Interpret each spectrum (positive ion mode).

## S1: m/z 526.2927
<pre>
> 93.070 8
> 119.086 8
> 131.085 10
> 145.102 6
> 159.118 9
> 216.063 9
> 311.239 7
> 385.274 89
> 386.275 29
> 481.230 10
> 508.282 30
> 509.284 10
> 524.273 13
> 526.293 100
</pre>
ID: [M+H]+ of LPE 22:6, C27H44NO7P (rule-based lipid annotation). RT 485 s.
Assigned peaks: 93.070 = C7H9+ | 119.086 = C9H11+ | 145.102 = C11H13+ | 159.118 = C12H15+ | 311.239 = C22H31O+ | 526.293 = precursor

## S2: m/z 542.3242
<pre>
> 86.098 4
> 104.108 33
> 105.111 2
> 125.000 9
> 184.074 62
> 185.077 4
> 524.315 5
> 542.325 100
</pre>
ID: lysophosphatidylcholine; LPC 20:5; C28H48NO7P; [M+H]+. RT 466 s.
Assigned peaks: 104.108 = C5H14NO+ | 125.000 = C2H6O4P+ | 184.074 = C5H15NO4P+ | 542.325 = precursor

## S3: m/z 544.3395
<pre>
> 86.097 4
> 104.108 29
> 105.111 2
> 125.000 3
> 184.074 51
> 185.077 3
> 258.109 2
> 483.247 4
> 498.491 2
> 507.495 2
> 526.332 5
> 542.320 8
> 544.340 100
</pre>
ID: Lipid: LPC 20:4 (C28H50NO7P, [M+H]+). RT 491 s.
Assigned peaks: 86.097 = C5H12N+ | 104.108 = C5H14NO+ | 125.000 = C2H6O4P+ | 184.074 = C5H15NO4P+ | 526.332 = C28H49NO6P+ (loss of H2O) | 544.340 = precursor

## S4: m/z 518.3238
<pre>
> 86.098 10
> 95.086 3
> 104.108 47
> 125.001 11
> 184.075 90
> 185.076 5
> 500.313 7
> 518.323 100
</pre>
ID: lysophosphatidylcholine; LPC 18:3; C26H48NO7P; [M+H]+. RT 463 s.
Assigned peaks: 104.108 = C5H14NO+ | 125.001 = C2H6O4P+ | 184.075 = C5H15NO4P+ | 518.323 = precursor

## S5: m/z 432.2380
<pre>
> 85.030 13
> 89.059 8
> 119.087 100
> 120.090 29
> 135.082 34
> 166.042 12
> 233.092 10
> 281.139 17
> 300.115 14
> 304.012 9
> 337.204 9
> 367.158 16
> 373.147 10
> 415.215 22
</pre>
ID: Ion formula C24H34NO6+; adduct and structure open. Confidence 0.94. RT 453 s.
Assigned peaks: 119.087 = C9H11+ | 135.082 = C9H11O+ | 337.204 = C19H29O5+ (loss of C5H5NO) | 415.215 = C24H31O6+ (loss of NH3)

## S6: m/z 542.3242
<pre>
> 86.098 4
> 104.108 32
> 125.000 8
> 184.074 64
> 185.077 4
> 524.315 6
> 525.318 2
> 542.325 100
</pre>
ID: [M+H]+ of LPC 20:5, C28H48NO7P (rule-based lipid annotation). RT 465 s.
Assigned peaks: 86.098 = C5H12N+ | 104.108 = C5H14NO+ | 125.000 = C2H6O4P+ | 184.074 = C5H15NO4P+ | 524.315 = C28H47NO6P+ (loss of H2O) | 542.325 = precursor

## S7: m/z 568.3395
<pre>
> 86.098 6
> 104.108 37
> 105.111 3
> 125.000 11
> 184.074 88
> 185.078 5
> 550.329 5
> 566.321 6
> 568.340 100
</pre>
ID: [M+H]+ of LPC 22:6, C30H50NO7P (rule-based lipid annotation). RT 490 s.
Assigned peaks: 86.098 = C5H12N+ | 104.108 = C5H14NO+ | 125.000 = C2H6O4P+ | 184.074 = C5H15NO4P+ | 568.340 = precursor

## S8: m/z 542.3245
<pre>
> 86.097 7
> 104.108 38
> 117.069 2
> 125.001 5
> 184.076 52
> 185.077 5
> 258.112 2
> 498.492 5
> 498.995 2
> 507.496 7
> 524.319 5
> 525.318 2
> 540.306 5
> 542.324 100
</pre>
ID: Level 3: LPC 20:5 | C28H48NO7P | [M+H]+. Double-bond position and branching are not determined. RT 468 s.
Assigned peaks: 86.097 = C5H12N+ | 104.108 = C5H14NO+ | 125.001 = C2H6O4P+ | 524.319 = C28H47NO6P+ (loss of H2O) | 542.324 = precursor

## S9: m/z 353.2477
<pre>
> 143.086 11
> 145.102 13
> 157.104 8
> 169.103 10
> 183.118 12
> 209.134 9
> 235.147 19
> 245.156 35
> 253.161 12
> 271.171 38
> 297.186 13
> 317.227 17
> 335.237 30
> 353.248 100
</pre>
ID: Ion formula C24H33O2+; adduct and structure open. May be an in-source fragment. Confidence 1.00. RT 377 s.
Assigned peaks: 143.086 = C11H11+ | 145.102 = C11H13+ | 169.103 = C13H13+ | 183.118 = C14H15+ | 209.134 = C16H17+ | 245.156 = C16H21O2+ | 253.161 = C18H21O+ | 271.171 = C18H23O2+ (loss of C6H10) | 297.186 = C20H25O2+ (loss of C4H8) | 317.227 = C24H29+ (loss of 2 H2O) | 353.248 = precursor

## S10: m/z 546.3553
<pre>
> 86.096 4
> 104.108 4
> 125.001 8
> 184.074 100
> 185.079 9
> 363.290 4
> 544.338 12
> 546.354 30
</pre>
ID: LPC 20:3, C28H52NO7P, [M+H]+; lysophosphatidylcholine by its class-specific fragments. RT 499 s.
Assigned peaks: 104.108 = C5H14NO+ | 125.001 = C2H6O4P+ | 184.074 = C5H15NO4P+ | 546.354 = precursor

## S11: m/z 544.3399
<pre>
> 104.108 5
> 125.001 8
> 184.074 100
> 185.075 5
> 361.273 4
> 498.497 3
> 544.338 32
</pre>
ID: Lipid: LPC 20:4 (C28H50NO7P, [M+H]+). The chain is known only by its carbons and double bonds. RT 484 s.
Assigned peaks: 104.108 = C5H14NO+ | 125.001 = C2H6O4P+ | 184.074 = C5H15NO4P+ | 544.338 = precursor

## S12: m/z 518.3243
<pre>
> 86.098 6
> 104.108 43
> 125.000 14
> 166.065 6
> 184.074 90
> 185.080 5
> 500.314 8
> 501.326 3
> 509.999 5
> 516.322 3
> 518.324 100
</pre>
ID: Fragments are those of a lysophosphatidylcholine. Mass fits LPC 18:3, C26H48NO7P, as [M+H]+. RT 468 s.
Assigned peaks: 104.108 = C5H14NO+ | 125.000 = C2H6O4P+ | 166.065 = C5H13NO3P+ | 184.074 = C5H15NO4P+ | 518.324 = precursor

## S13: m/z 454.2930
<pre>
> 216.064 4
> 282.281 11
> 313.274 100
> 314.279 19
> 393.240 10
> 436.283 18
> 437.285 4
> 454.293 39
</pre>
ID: [M+H]+ of LPE 16:0, C21H44NO7P (rule-based lipid annotation). RT 499 s.
Assigned peaks: 282.281 = C18H36NO+ | 454.293 = precursor

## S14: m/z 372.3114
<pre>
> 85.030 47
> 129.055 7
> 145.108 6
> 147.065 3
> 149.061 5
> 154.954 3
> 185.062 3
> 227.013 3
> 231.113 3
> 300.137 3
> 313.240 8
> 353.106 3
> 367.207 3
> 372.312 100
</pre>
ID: Ion formula C21H42NO4+; adduct and structure open. Class: Fatty Acyls. Confidence 0.96. RT 482 s.
Assigned peaks: 85.030 = C4H5O2+ | 129.055 = C6H9O3+ | 149.061 = C9H9O2+ | 313.240 = C18H33O4+ (loss of C3H9N) | 372.312 = precursor

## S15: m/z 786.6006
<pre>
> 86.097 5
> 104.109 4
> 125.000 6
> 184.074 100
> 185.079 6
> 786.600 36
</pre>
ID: Lipid: PC 36:2 (C44H84NO8P, [M+H]+). RT 495 s.
Assigned peaks: 86.097 = C5H12N+ | 125.000 = C2H6O4P+ | 184.074 = C5H15NO4P+ | 786.600 = precursor

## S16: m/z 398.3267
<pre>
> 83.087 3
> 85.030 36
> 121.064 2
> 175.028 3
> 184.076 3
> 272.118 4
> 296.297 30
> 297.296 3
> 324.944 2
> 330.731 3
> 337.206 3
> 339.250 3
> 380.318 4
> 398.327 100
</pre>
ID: Ion formula C23H44NO4+; adduct and structure open. Confidence 0.96. RT 498 s.
Assigned peaks: 83.087 = C6H11+ | 85.030 = C4H5O2+ | 296.297 = C19H38NO+ | 380.318 = C23H42NO3+ (loss of H2O) | 398.327 = precursor

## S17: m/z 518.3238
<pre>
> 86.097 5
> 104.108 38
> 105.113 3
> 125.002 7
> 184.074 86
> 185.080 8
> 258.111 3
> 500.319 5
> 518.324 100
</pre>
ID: [M+H]+ of LPC 18:3, C26H48NO7P (rule-based lipid annotation). The chain is known only by its carbons and double bonds. RT 467 s.
Assigned peaks: 86.097 = C5H12N+ | 104.108 = C5H14NO+ | 184.074 = C5H15NO4P+ | 518.324 = precursor

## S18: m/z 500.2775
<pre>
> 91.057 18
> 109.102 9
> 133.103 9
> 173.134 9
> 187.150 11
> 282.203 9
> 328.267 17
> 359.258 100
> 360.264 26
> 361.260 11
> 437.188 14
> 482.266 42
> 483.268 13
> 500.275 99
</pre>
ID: Level 4: C25H43NO7P+. RT 464 s.
Assigned peaks: 109.102 = C8H13+ | 173.134 = C13H17+ | 187.150 = C14H19+ | 500.275 = precursor

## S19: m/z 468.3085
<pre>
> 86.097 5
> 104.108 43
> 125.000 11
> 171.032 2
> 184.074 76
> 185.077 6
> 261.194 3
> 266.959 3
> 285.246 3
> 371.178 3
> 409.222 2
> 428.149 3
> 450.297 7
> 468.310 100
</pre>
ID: LPC 14:0, C22H46NO7P, [M+H]+; lysophosphatidylcholine by its class-specific fragments. RT 457 s.
Assigned peaks: 86.097 = C5H12N+ | 104.108 = C5H14NO+ | 184.074 = C5H15NO4P+ | 468.310 = precursor

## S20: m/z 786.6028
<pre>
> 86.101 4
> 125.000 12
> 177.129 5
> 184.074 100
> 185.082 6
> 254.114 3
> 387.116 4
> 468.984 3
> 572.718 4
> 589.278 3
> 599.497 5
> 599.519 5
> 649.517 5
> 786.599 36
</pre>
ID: phosphatidylcholine; PC 36:2; C44H84NO8P; [M+H]+. Sum composition; the individual chains are not resolved. RT 460 s.
Assigned peaks: 125.000 = C2H6O4P+ | 177.129 = C12H17O+ | 184.074 = C5H15NO4P+ | 185.082 = C9H13O4+ | 599.519 = C36H72O4P+ | 786.599 = precursor

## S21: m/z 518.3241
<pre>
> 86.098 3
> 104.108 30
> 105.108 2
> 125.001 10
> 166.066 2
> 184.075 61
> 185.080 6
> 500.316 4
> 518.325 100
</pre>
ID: [M+H]+ of LPC 18:3, C26H48NO7P (rule-based lipid annotation). The chain is known only by its carbons and double bonds. RT 464 s.
Assigned peaks: 86.098 = C5H12N+ | 104.108 = C5H14NO+ | 125.001 = C2H6O4P+ | 184.075 = C5H15NO4P+ | 500.316 = C26H47NO6P+ (loss of H2O) | 518.325 = precursor

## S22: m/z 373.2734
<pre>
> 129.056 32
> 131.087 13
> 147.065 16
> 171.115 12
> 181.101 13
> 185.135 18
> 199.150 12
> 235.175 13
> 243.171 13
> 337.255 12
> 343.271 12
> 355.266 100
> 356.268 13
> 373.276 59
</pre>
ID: Ion formula C24H37O3+; adduct and structure open. Confidence 0.98. RT 372 s.
Assigned peaks: 129.056 = C6H9O3+ | 131.087 = C10H11+ | 185.135 = C14H17+ | 199.150 = C15H19+ | 337.255 = C24H33O+ (loss of 2 H2O) | 355.266 = C24H35O2+ (loss of H2O) | 373.276 = precursor

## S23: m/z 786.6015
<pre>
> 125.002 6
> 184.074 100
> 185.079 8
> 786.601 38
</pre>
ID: Level 3: PC 36:2 | C44H84NO8P | [M+H]+. RT 497 s.
Assigned peaks: 184.074 = C5H15NO4P+ | 786.601 = precursor

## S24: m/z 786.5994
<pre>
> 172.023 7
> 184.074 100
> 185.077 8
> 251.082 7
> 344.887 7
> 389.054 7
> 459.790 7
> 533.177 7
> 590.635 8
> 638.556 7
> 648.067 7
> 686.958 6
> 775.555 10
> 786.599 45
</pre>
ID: Fragments are those of a phosphatidylcholine. Mass fits PC 36:2, C44H84NO8P, as [M+H]+. RT 433 s.
Assigned peaks: 184.074 = C5H15NO4P+ | 638.556 = C42H72NO3+ | 786.599 = precursor

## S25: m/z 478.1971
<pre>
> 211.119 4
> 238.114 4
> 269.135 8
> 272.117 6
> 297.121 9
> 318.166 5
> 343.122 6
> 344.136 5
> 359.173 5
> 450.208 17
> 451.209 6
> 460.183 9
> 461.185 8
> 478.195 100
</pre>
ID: No confident match or formula. RT 420 s.

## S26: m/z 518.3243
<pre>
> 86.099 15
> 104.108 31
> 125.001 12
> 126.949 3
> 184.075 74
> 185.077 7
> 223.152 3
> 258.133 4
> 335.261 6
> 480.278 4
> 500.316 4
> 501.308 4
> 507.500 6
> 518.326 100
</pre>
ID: LPC 18:3, C26H48NO7P, [M+H]+; lysophosphatidylcholine by its class-specific fragments. RT 465 s.
Assigned peaks: 104.108 = C5H14NO+ | 125.001 = C2H6O4P+ | 184.075 = C5H15NO4P+ | 335.261 = C21H35O3+ | 500.316 = C26H47NO6P+ (loss of H2O) | 518.326 = precursor

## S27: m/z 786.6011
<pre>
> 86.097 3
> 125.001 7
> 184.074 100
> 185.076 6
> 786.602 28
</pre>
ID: Fragments are those of a phosphatidylcholine. Mass fits PC 36:2, C44H84NO8P, as [M+H]+. RT 498 s.
Assigned peaks: 125.001 = C2H6O4P+ | 184.074 = C5H15NO4P+ | 786.602 = precursor

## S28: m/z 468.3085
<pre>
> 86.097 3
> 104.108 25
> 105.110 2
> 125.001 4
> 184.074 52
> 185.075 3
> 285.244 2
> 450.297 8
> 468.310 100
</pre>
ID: Lipid: LPC 14:0 (C22H46NO7P, [M+H]+). RT 456 s.
Assigned peaks: 86.097 = C5H12N+ | 104.108 = C5H14NO+ | 125.001 = C2H6O4P+ | 184.074 = C5H15NO4P+ | 285.244 = C17H33O3+ | 468.310 = precursor

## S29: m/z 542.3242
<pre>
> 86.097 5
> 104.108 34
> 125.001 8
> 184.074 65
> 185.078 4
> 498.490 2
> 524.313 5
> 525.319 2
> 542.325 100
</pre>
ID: Fragments are those of a lysophosphatidylcholine. Mass fits LPC 20:5, C28H48NO7P, as [M+H]+. The chain is known only by its carbons and double bonds. RT 467 s.
Assigned peaks: 86.097 = C5H12N+ | 104.108 = C5H14NO+ | 125.001 = C2H6O4P+ | 184.074 = C5H15NO4P+ | 542.325 = precursor

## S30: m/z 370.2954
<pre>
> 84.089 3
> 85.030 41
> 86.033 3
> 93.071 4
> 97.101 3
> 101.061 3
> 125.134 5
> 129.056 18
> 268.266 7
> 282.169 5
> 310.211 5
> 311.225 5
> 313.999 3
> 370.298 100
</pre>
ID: [M+H]+ of CAR 14:1, C21H39NO4 (rule-based lipid annotation). RT 453 s.
Assigned peaks: 85.030 = C4H5O2+ | 93.071 = C7H9+ | 97.101 = C7H13+ | 101.061 = C5H9O2+ | 125.134 = C9H17+ | 129.056 = C6H9O3+ | 370.298 = precursor

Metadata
Species: Mus musculus
MS platform: maXis 4G
Dose: undiluted
Extract: methanol
Setting: specific-pathogen-free
Material: portal vein blood plasma
Dataset: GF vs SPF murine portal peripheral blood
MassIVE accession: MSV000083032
